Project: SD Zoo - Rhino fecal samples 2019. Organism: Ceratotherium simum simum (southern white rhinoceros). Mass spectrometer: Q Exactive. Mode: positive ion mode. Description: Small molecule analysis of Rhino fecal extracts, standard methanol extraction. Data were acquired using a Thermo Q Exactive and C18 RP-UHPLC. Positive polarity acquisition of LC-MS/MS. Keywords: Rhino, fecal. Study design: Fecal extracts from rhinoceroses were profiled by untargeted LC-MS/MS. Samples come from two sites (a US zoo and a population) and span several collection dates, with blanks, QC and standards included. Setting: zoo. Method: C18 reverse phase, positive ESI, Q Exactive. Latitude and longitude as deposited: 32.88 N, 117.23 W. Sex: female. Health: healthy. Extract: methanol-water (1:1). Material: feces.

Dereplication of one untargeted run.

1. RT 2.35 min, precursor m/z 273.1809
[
88.9486  4
91.1112  4
93.9991  4
193.1224  5 <C12H17O2+ (loss of CH8N2O2)>
211.1323  5 <C12H19O3+ (loss of CH6N2O)>
219.1488  11 <C13H19N2O+ (loss of 3 H2O)>
237.1595  5 <C13H21N2O2+ (loss of 2 H2O)>
255.1703  20 <C13H23N2O3+ (loss of H2O)>
273.1809  100 <precursor>
]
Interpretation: Ion formula C13H25N2O4+; adduct and structure open.

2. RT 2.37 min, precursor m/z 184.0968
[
56.9651  4
84.9598  5
96.0807  4 <C6H10N+ (loss of C3H4O3)>
97.0652  4 <C6H9O+ (loss of C3H5NO2)>
99.0440  5 <C5H7O2+ (loss of C4H7NO)>
103.0389  3
110.0602  17 <C6H8NO+ (loss of C3H6O2)>
110.8784  4
122.0603  4
122.0965  5 <C8H12N+ (loss of CH2O3)>
124.0757  100 <C7H10NO+ (loss of C2H4O2)>
127.1580  3
137.0961  5
138.0910  25 <C8H12NO+ (loss of CH2O2)>
159.8209  3
166.0860  29 <C9H12NO2+ (loss of H2O)>
178.9703  4
184.0966  62 <precursor>
]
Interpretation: Ion C9H14NO3+, likely [M+H]+ of C9H13NO3; structure open.
Ranked candidates for C9H13NO3 [M+H]+: CC1(C)OC(=O)C2C(=O)NCCC21 (0.07); O=C(O)CC12CCCN1C(=O)CC2 (in silico) (0.04); none of these (0.89)

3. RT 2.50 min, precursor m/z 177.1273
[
69.0339  12 <C4H5O+>
81.0701  17 <C6H9+ (loss of C6H8O)>
93.0700  16 <C7H9+ (loss of C5H8O)>
95.0491  12 <C6H7O+ (loss of C6H10)>
107.0855  47 <C8H11+ (loss of C4H6O)>
109.0648  12 <C7H9O+ (loss of C5H8)>
121.0648  12 <C8H9O+ (loss of C4H8)>
121.1010  28 <C9H13+ (loss of C3H4O)>
128.9511  9
131.0855  18 <C10H11+ (loss of C2H6O)>
133.1010  13 <C10H13+ (loss of C2H4O)>
135.0801  20 <C9H11O+ (loss of C3H6)>
135.1168  15 <C10H15+ (loss of C2H2O)>
149.1326  19 <C11H17+ (loss of CO)>
159.0802  11
159.1172  27 <C12H15+ (loss of H2O)>
172.9524  20
177.1275  100 <precursor>
]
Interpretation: Ion formula C12H17O+; adduct and structure open.

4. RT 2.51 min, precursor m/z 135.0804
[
55.9349  3
72.9373  4
79.0546  22 <C6H7+ (loss of C3H4O)>
91.0543  19 <C7H7+ (loss of C2H4O)>
93.0701  13 <C7H9+ (loss of C2H2O)>
105.0700  6 <C8H9+ (loss of CH2O)>
107.0492  8 <C7H7O+ (loss of C2H4)>
107.0853  21 <C8H11+ (loss of CO)>
117.0698  8 <C9H9+ (loss of H2O)>
135.0804  100 <precursor>
]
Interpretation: Ion formula C9H11O+; adduct and structure open.

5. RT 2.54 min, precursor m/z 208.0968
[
55.0547  43 <C4H7+>
80.0496  19 <C5H6N+>
83.0494  21 <C5H7O+>
94.0653  12 <C6H8N+>
101.0598  61 <C5H9O2+>
107.0856  13 <C8H11+>
108.0443  100 <C6H6NO+>
120.0807  48 <C8H10N+ (loss of C3H4O3)>
122.0603  28 <C7H8NO+ (loss of C4H6O2)>
134.0961  9 <C9H12N+ (loss of C2H2O3)>
148.0755  17 <C9H10NO+ (loss of C2H4O2)>
149.0599  16 <C9H9O2+ (loss of C2H5NO)>
150.0915  27 <C9H12NO+ (loss of C2H2O2)>
161.0599  15 <C10H9O2+ (loss of CH5NO)>
162.0914  23 <C10H12NO+ (loss of CH2O2)>
163.1478  18
180.1017  51 <C10H14NO2+ (loss of CO)>
208.0974  22 <precursor>
]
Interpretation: Ion formula C11H14NO3+; adduct and structure open.
Ranked candidates: 5-[2-formyl-5-(hydroxymethyl)pyrrol-1-yl]pentanoic acid, O=Cc1ccc(CO)n1CCCCC(=O)O as [M+H-H2O]+ (in silico) (0.06); CC(C)C1C(=O)OCc2ccc(C=O)n21 as [M+H]+ (0.06); CC(CC(=O)O)Cn1c(C=O)ccc1CO as [M+H-H2O]+ (in silico) (0.03); none of these (0.85)

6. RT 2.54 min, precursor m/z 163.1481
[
55.0547  5 <C4H7+>
69.0702  13 <C5H9+ (loss of C7H10)>
79.0543  10 <C6H7+ (loss of C6H12)>
80.9453  5
81.0701  20 <C6H9+ (loss of C6H10)>
83.0856  6 <C6H11+ (loss of C6H8)>
91.0541  5 <C7H7+ (loss of C5H12)>
93.0699  37 <C7H9+ (loss of C5H10)>
95.0855  17 <C7H11+ (loss of C5H8)>
107.0855  96 <C8H11+ (loss of C4H8)>
113.9638  10
116.9664  5
121.1011  43 <C9H13+ (loss of C3H6)>
131.9745  5
135.1168  26 <C10H15+ (loss of C2H4)>
139.9823  12
145.1012  5
163.1481  100 <precursor>
]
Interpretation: Ion formula C12H19+; adduct and structure open.

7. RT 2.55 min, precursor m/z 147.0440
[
65.0390  1
84.0809  3
91.0542  35 <C7H7+ (loss of C2O2)>
92.0578  1
97.0077  3
105.0699  2
119.0492  100 <C8H7O+ (loss of CO)>
119.0852  3
120.0523  4
122.0192  5
124.0149  54
142.0255  6
147.0440  82 <precursor>
]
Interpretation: Ion formula C9H7O2+; adduct and structure open.

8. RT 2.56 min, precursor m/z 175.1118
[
64.0352  6
81.0698  8 <C6H9+ (loss of C6H6O)>
85.0107  6
91.0541  8 <C7H7+ (loss of C5H8O)>
95.0852  9 <C7H11+ (loss of C5H4O)>
105.0698  31 <C8H9+ (loss of C4H6O)>
119.0857  40 <C9H11+ (loss of C3H4O)>
131.0859  8 <C10H11+ (loss of C2H4O)>
133.1010  30 <C10H13+ (loss of C2H2O)>
141.0207  11
142.0775  16 <C11H10+•>
147.1166  18 <C11H15+ (loss of CO)>
157.1010  35 <C12H13+ (loss of H2O)>
161.0520  5
163.0785  6
175.1116  100 <precursor>
]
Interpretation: Ion formula C12H15O+; adduct and structure open.

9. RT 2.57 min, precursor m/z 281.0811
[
65.0759  3
178.9160  4
211.0752  6 <C14H11O2+ (loss of C3H2O2)>
235.0747  6 <C16H11O2+ (loss of CH2O2)>
253.0870  7 <C16H13O3+ (loss of CO)>
263.0702  100 <C17H11O3+ (loss of H2O)>
264.0745  10
281.0804  53 <precursor>
]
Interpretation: Ion C17H13O4+, likely [M+H]+ of C17H12O4; structure open.

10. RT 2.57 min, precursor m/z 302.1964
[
55.0547  11 <C4H7+>
79.0543  6 <C6H7+>
84.0809  14 <C5H10N+>
100.0759  11 <C5H10NO+>
101.0596  16 <C5H9O2+>
112.0757  65 <C6H10NO+>
128.0706  9 <C6H10NO2+>
140.0706  44 <C7H10NO2+>
166.1229  7 <C10H16NO+>
184.1331  12 <C10H18NO2+>
238.1797  9 <C14H24NO2+ (loss of CH2O2 + H2O)>
266.1747  32 <C15H24NO3+ (loss of 2 H2O)>
302.1964  100 <precursor>
]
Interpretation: Ion C15H28NO5+, likely [M+H]+ of C15H27NO5; structure open. Likely class: Fatty Acyls.

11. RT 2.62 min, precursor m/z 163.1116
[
67.0545  6 <C5H7+ (loss of C6H8O)>
79.0543  16 <C6H7+ (loss of C5H8O)>
81.0700  4 <C6H9+ (loss of C5H6O)>
91.0540  6 <C7H7+ (loss of C4H8O)>
93.0699  21 <C7H9+ (loss of C4H6O)>
107.0855  21 <C8H11+ (loss of C3H4O)>
113.9633  11
116.9666  5
117.0695  5 <C9H9+ (loss of C2H6O)>
119.0856  28 <C9H11+ (loss of C2H4O)>
121.1008  7 <C9H13+ (loss of C2H2O)>
135.0438  5
135.1166  34 <C10H15+ (loss of CO)>
136.0753  5
139.9820  17
140.0298  5
145.1011  17 <C11H13+ (loss of H2O)>
163.1116  100 <precursor>
]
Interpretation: Ion formula C11H15O+; adduct and structure open.

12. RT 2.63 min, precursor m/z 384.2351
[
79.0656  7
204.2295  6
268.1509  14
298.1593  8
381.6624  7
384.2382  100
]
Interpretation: No annotation.

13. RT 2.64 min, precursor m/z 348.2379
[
55.0547  5 <C4H7+>
67.0546  3 <C5H7+>
97.0648  3 <C6H9O+>
100.0756  7 <C5H10NO+>
101.0596  10 <C5H9O2+>
118.0859  10 <C5H12NO2+>
138.0912  4 <C8H12NO+>
156.1021  3 <C8H14NO2+>
165.1268  3 <C11H17O+>
174.1123  14 <C8H16NO3+>
177.1274  4 <C12H17O+>
182.1543  3 <C11H20NO+>
195.1379  4
312.2180  12 <C17H30NO4+ (loss of 2 H2O)>
330.2268  43 <C17H32NO5+ (loss of H2O)>
330.2635  3
331.2299  5
348.2381  100 <precursor>
]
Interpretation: Ion C17H34NO6+, likely [M+H]+ of C17H33NO6; structure open. Likely class: Fatty Acyls.

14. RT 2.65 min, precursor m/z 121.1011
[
53.0390  3
55.0183  4
55.0547  5 <C4H7+ (loss of C5H6)>
60.9868  3
67.0546  28 <C5H7+ (loss of C4H6)>
78.9971  7
79.0544  62 <C6H7+ (loss of C3H6)>
91.0542  26 <C7H7+ (loss of C2H6)>
93.0699  100 <C7H9+ (loss of C2H4)>
94.0732  6
95.0491  15
97.0075  36
99.0029  4
103.0540  12
104.0087  7
105.0699  11 <C8H9+ (loss of CH4)>
116.9659  7
121.1012  89 <precursor>
]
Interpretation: Ion formula C9H13+; adduct and structure open.

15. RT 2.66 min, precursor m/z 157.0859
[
50.9946  5
55.0547  70 <C4H7+>
56.9652  22
69.0702  31 <C5H9+ (loss of C3H4O3)>
74.9377  10
83.0491  7 <C5H7O+ (loss of C3H6O2)>
83.0856  100 <C6H11+ (loss of C2H2O3)>
97.0078  17
98.0964  20
106.9919  26
110.0713  9
115.9639  27
125.0029  33
126.0913  9
129.0694  8
133.9722  6
142.0783  14
]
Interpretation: Ion formula C8H13O3+; adduct and structure open.
Ranked candidates: Suberic acid, O=C(O)CCCCCCC(=O)O as [M+H-H2O]+ (0.19); 3,3,5-trimethyloxane-2,6-dione, CC1CC(C)(C)C(=O)OC1=O as [M+H]+ (0.08); 3-ethyl-3-methyloxane-2,6-dione, CCC1(C)CCC(=O)OC1=O as [M+H]+ (0.07); 3,3-dimethyloxepane-2,7-dione, CC1(C)CCCC(=O)OC1=O as [M+H]+ (0.06); none of these (0.60)

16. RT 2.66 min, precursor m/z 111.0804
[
55.0183  20 <C3H3O+ (loss of C4H8)>
55.0547  100 <C4H7+ (loss of C3H4O)>
56.9653  4
67.0546  7 <C5H7+ (loss of C2H4O)>
69.0702  14 <C5H9+ (loss of C2H2O)>
70.9421  32
81.0701  3
83.0493  3
83.0857  29 <C6H11+ (loss of CO)>
87.0041  29
88.0043  14
88.9524  16
91.0543  9
93.0700  20 <C7H9+ (loss of H2O)>
95.0492  3
96.0093  3
97.0096  7
111.0805  62 <precursor>
]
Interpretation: Ion formula C7H11O+; adduct and structure open.

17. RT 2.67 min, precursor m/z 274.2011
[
55.0548  7 <C4H7+>
65.9242  1
69.0701  2 <C5H9+>
79.0147  1
83.0493  4 <C5H7O+>
84.0809  3 <C5H10N+>
100.0756  5 <C5H10NO+>
101.0597  17 <C5H9O2+>
112.0756  12 <C6H10NO+>
156.1387  10 <C9H18NO+>
174.1487  8 <C9H20NO2+>
210.1857  5 <C13H24NO+ (loss of CH2O2 + H2O)>
224.1034  1
238.1804  13 <C14H24NO2+ (loss of 2 H2O)>
256.1926  2
274.2012  100 <precursor>
]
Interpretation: Ion C14H28NO4+, likely [M+H]+ of C14H27NO4; structure open. Likely class: Fatty Acyls.
Ranked candidates for C14H27NO4 [M+H]+: O=C(O)CCCCCCCCNCCCCC(=O)O (in silico) (0.16); none of these (0.84)

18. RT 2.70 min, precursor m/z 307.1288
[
140.0705  1 <C7H10NO2+>
168.0655  2 <C8H10NO3+>
178.0863  7 <C10H12NO2+>
188.0706  2 <C11H10NO2+>
202.0851  2
205.0974  3 <C11H13N2O2+>
206.0818  1 <C11H12NO3+>
219.1125  3 <C12H15N2O2+ (loss of C3H4O3)>
230.0810  3 <C13H12NO3+ (loss of C2H7NO2)>
244.0964  3 <C14H14NO3+ (loss of CH5NO2)>
247.1081  10 <C13H15N2O3+ (loss of C2H4O2)>
262.1074  2 <C14H16NO4+ (loss of CH3NO)>
265.1177  15 <C13H17N2O4+ (loss of C2H2O)>
265.1418  5
271.1081  2 <C15H15N2O3+ (loss of 2 H2O)>
272.0926  2 <C15H14NO4+ (loss of H2O + NH3)>
289.1177  12 <C15H17N2O4+ (loss of H2O)>
307.1284  100 <precursor>
]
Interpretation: Ion C15H19N2O5+, likely [M+H]+ of C15H18N2O5; structure open.

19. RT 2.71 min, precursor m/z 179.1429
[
55.0547  13 <C4H7+>
69.0338  16 <C4H5O+>
69.0702  26 <C5H9+>
81.0701  18 <C6H9+ (loss of C6H10O)>
93.0699  14 <C7H9+ (loss of C5H10O)>
95.0855  58 <C7H11+ (loss of C5H8O)>
105.0700  28 <C8H9+ (loss of C4H10O)>
107.0856  24 <C8H11+ (loss of C4H8O)>
109.0649  15 <C7H9O+ (loss of C5H10)>
109.1012  21 <C8H13+ (loss of C4H6O)>
119.0856  71 <C9H11+ (loss of C3H8O)>
121.1012  59 <C9H13+ (loss of C3H6O)>
123.0804  22 <C8H11O+ (loss of C4H8)>
133.1012  28 <C10H13+ (loss of C2H6O)>
135.1168  31 <C10H15+ (loss of C2H4O)>
137.0960  13 <C9H13O+ (loss of C3H6)>
161.1325  64 <C12H17+ (loss of H2O)>
179.1429  100 <precursor>
]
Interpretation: Ion formula C12H19O+; adduct and structure open.

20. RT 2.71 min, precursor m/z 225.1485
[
69.0703  11 <C5H9+>
81.0700  13 <C6H9+>
83.0857  21 <C6H11+>
95.0855  46 <C7H11+>
107.0854  11 <C8H11+>
109.0648  12 <C7H9O+>
109.1012  18 <C8H13+>
119.0854  9 <C9H11+>
121.1010  21 <C9H13+>
123.0802  15 <C8H11O+>
135.1170  16 <C10H15+ (loss of C3H6O3)>
137.0962  9 <C9H13O+ (loss of C4H8O2)>
137.1325  26 <C10H17+ (loss of C3H4O3)>
151.1480  35 <C11H19+ (loss of C2H2O3)>
161.1323  22 <C12H17+ (loss of CH2O2 + H2O)>
179.1430  100 <C12H19O+ (loss of CH2O2)>
207.1375  11 <C13H19O2+ (loss of H2O)>
225.1477  17 <precursor>
]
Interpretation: Ion C13H21O3+, likely [M+H]+ of C13H20O3; structure open.

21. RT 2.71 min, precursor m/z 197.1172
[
55.0546  7
56.9651  8
81.0699  8 <C6H9+>
91.0542  7 <C7H7+>
93.0699  13 <C7H9+>
95.0856  18 <C7H11+>
107.0855  56 <C8H11+ (loss of C3H6O3)>
109.1010  10 <C8H13+ (loss of C3H4O3)>
119.0853  17 <C9H11+ (loss of C2H6O3)>
121.1009  8
133.1008  40 <C10H13+ (loss of CH2O2 + H2O)>
135.1167  59 <C10H15+ (loss of CH2O3)>
137.0958  13 <C9H13O+ (loss of C2H4O2)>
137.1322  10
161.0960  38 <C11H13O+ (loss of 2 H2O)>
161.1327  9
179.1066  100 <C11H15O2+ (loss of H2O)>
197.1166  88 <precursor>
]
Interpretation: [M+H]+, C11H16O3, CC1(C)CC(O)CC2(C)OC(=O)C=C12, Loliolide [level 2]. Belongs to Benzofurans.

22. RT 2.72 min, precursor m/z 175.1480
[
56.9653  4
58.9560  4
68.9704  3
69.0701  6 <C5H9+>
70.0654  4
81.0698  12 <C6H9+ (loss of C7H10)>
81.9668  3
91.0543  7 <C7H7+ (loss of C6H12)>
93.0699  6 <C7H9+ (loss of C6H10)>
95.0855  10 <C7H11+ (loss of C6H8)>
105.0699  33 <C8H9+ (loss of C5H10)>
107.0856  6 <C8H11+ (loss of C5H8)>
119.0854  55 <C9H11+ (loss of C4H8)>
120.0890  3
129.0702  5
133.1012  46 <C10H13+ (loss of C3H6)>
147.1171  21 <C11H15+ (loss of C2H4)>
175.1481  100 <precursor>
]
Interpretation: Ion formula C13H19+; adduct and structure open.
Ranked candidates for C13H20O [M+H-H2O]+: 2,5,5-trimethyl-1,3,6,7-tetrahydronaphthalen-2-ol, CC1(O)CC=C2C(=CCCC2(C)C)C1 (0.12); CC1=CC2=CC(O)CC(C)(C)C2CC1 (in silico) (0.03); none of these (0.85)

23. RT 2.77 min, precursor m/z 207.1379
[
81.0701  7 <C6H9+>
93.0699  13 <C7H9+>
105.0699  14 <C8H9+>
107.0855  23 <C8H11+>
109.0646  9 <C7H9O+ (loss of C6H10O)>
119.0853  35 <C9H11+ (loss of C4H8O2)>
121.1012  12 <C9H13+ (loss of C4H6O2)>
133.1012  9 <C10H13+ (loss of C3H6O2)>
147.0797  10 <C10H11O+ (loss of C3H8O)>
147.1166  8 <C11H15+ (loss of C2H4O2)>
149.0963  8 <C10H13O+ (loss of C3H6O)>
151.0754  8 <C9H11O2+ (loss of C4H8)>
161.0955  7 <C11H13O+ (loss of C2H6O)>
161.1326  100 <C12H17+ (loss of CH2O2)>
162.1365  6
171.1169  8 <C13H15+ (loss of 2 H2O)>
189.1273  18 <C13H17O+ (loss of H2O)>
207.1378  65 <precursor>
]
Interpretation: Ion formula C13H19O2+; adduct and structure open.

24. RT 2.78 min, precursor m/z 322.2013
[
55.0548  9 <C4H7+>
59.0495  2 <C3H7O+>
72.8902  1
83.0493  5 <C5H7O+>
101.0597  17 <C5H9O2+>
107.0073  1
110.0165  1
136.0760  1
176.1436  2 <C12H18N+>
204.1384  36 <C13H18NO+>
204.2354  1
205.1412  1
222.1489  27 <C13H20NO2+>
223.0876  1
223.1523  3
286.0534  1
322.2014  100 <precursor>
]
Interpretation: Ion formula C18H28NO4+; adduct and structure open.

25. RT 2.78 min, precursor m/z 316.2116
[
55.0547  2
70.0656  2
84.0809  30 <C5H10N+>
101.0597  6 <C5H9O2+>
102.0914  1
112.0757  37 <C6H10NO+>
130.0862  100 <C6H12NO2+>
131.0896  4
149.0597  2
170.8030  1
179.0696  1
206.9791  1
268.0543  1
290.7368  1
298.1968  1
316.2121  23 <precursor>
]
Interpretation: Ion C16H30NO5+, likely [M+H]+ of C16H29NO5; structure open.

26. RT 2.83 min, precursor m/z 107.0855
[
53.0391  5 <C4H5+ (loss of C4H6)>
54.0340  5
65.0391  9 <C5H5+ (loss of C3H6)>
67.0542  5 <C5H7+ (loss of C3H4)>
78.9971  9
79.0544  72 <C6H7+ (loss of C2H4)>
84.9266  5
85.0070  5
91.0542  98 <C7H7+ (loss of CH4)>
95.0492  19
97.0077  33
105.0698  37
107.0855  100 <precursor>
]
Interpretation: Ion formula C8H11+; adduct and structure open.
Ranked candidates for C8H12O [M+H-H2O]+: 2,5-dimethylcyclohexa-2,4-dien-1-ol, CC1=CC=C(C)C(O)C1 (0.07); 1,5-dimethylcyclohexa-2,4-dien-1-ol, CC1=CC=CC(C)(O)C1 (0.06); 1,4-dimethylcyclohexa-2,4-dien-1-ol, CC1=CCC(C)(O)C=C1 (0.05); none of these (0.82)

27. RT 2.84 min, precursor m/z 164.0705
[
55.0547  3
69.0702  3
79.0545  4
81.0700  8 <C6H9+ (loss of C3HNO2)>
91.0542  5 <C7H7+ (loss of C2H3NO2)>
93.0699  12 <C7H9+ (loss of C2HNO2)>
95.0855  4
107.0855  26
113.9636  8
119.0851  3
121.1011  12
131.9743  3
135.1166  6
136.0757  100 <C8H10NO+ (loss of CO)>
137.0793  5
140.0705  3
141.9778  4
164.0703  25 <precursor>
]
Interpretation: Ion formula C9H10NO2+; adduct and structure open.
Ranked candidates for C9H11NO3 [M+H-H2O]+: Tyrosine, NC(Cc1ccc(O)cc1)C(=O)O (0.15); 2-(2-imino-6-oxocyclohexylidene)propanoic acid, CC(C(=O)O)=C1C(=N)CCCC1=O (0.05); CC(=O)c1c(CO)cnc(C)c1O (0.04); 3-Hydroxyphenylalanine, NC(Cc1cccc(O)c1)C(=O)O (0.03); none of these (0.73)

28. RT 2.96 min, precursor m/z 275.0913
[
86.0600  37
91.0543  5 <C7H7+>
107.0492  15 <C7H7O+>
111.0438  3
119.0492  22 <C8H7O+>
125.0964  3
135.0439  27 <C8H7O2+>
145.0648  4
165.0704  2
183.0805  7 <C13H11O+ (loss of C2H4O4)>
193.0647  2
201.0905  4
211.0757  13 <C14H11O2+ (loss of CH2O2 + H2O)>
215.0703  12 <C13H11O3+ (loss of C2H4O2)>
229.0860  100 <C14H13O3+ (loss of CH2O2)>
230.0901  10
257.0802  10 <C15H13O4+ (loss of H2O)>
275.0915  3 <precursor>
]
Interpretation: Ion C15H15O5+, likely [M+H]+ of C15H14O5; structure open. Likely class: Stilbenes.

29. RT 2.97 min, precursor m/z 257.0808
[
91.0543  8 <C7H7+>
119.0494  28 <C8H7O+>
123.0440  6 <C7H7O2+>
135.0440  6 <C8H7O2+>
137.0959  8
140.0681  39
147.0440  52 <C9H7O2+>
168.1382  6
173.1178  9
186.1478  9
187.0759  15 <C12H11O2+ (loss of C3H2O2)>
197.0590  7 <C13H9O2+ (loss of C2H4O2)>
211.0747  18 <C14H11O2+ (loss of CH2O2)>
215.0699  25 <C13H11O3+ (loss of C2H2O)>
229.0855  16 <C14H13O3+ (loss of CO)>
239.0701  22 <C15H11O3+ (loss of H2O)>
239.1769  6
257.0808  100 <precursor>
]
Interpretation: Ion formula C15H13O4+; adduct and structure open.
